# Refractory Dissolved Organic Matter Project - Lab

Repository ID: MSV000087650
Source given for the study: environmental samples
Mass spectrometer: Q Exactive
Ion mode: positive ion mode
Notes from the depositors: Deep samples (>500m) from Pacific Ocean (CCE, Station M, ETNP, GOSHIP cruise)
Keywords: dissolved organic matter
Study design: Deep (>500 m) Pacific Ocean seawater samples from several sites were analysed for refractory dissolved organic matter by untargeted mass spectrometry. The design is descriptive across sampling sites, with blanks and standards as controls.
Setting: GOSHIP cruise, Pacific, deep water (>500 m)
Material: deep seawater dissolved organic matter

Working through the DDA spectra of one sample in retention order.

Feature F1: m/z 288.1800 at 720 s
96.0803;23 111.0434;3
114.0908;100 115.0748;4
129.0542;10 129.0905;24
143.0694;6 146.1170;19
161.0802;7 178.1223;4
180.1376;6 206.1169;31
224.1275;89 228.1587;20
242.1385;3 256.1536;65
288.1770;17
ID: Likely formula C14H25NO5 ([M+H]+, ion C14H26NO5+). Likely class: Fatty Acyls.
Chance of each structure for C14H25NO5 [M+H]+: COC(=O)CCCCCNC(=O)CCCCCC(=O)O (in silico) 0.10 | COC(=O)CCCCCNC(=O)CCCCC(=O)OC (in silico) 0.05 | something else 0.85

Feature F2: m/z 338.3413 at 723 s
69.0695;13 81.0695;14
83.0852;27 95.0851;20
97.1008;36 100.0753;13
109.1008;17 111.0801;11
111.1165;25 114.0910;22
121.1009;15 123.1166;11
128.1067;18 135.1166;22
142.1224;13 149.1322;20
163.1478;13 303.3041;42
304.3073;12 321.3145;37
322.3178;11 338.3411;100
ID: Likely formula C22H43NO ([M+H]+, ion C22H44NO+). Likely class: Fatty Acyls.

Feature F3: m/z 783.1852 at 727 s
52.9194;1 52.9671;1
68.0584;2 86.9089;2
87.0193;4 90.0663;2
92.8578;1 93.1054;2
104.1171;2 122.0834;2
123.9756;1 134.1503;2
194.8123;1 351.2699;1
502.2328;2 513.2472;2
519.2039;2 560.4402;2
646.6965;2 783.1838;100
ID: No annotation.

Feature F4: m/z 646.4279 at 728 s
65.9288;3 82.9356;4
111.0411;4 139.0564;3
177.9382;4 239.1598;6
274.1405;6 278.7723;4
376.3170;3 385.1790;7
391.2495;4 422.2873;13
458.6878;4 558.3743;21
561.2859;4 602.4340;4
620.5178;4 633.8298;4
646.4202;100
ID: Unknown.

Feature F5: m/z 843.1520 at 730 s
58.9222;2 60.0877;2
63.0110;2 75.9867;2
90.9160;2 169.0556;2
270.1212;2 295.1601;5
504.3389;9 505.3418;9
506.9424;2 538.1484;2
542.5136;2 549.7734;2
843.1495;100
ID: Unknown.

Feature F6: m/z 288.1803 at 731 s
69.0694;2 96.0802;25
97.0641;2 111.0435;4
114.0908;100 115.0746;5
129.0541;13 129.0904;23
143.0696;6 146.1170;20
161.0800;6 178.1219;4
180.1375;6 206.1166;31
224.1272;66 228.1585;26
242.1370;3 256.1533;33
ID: Ion formula C14H26NO5+; adduct and structure open. Likely class: Fatty Acyls.

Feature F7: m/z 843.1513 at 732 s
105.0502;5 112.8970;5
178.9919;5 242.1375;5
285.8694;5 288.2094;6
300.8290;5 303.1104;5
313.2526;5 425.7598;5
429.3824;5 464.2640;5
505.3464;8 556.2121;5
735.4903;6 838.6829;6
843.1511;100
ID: Unassigned.

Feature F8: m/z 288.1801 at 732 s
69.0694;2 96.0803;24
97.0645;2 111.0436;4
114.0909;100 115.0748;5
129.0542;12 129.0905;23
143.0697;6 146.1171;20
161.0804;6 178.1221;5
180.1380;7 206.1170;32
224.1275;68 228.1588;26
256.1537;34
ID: Ion formula C14H26NO5+; adduct and structure open. Likely class: Fatty Acyls.
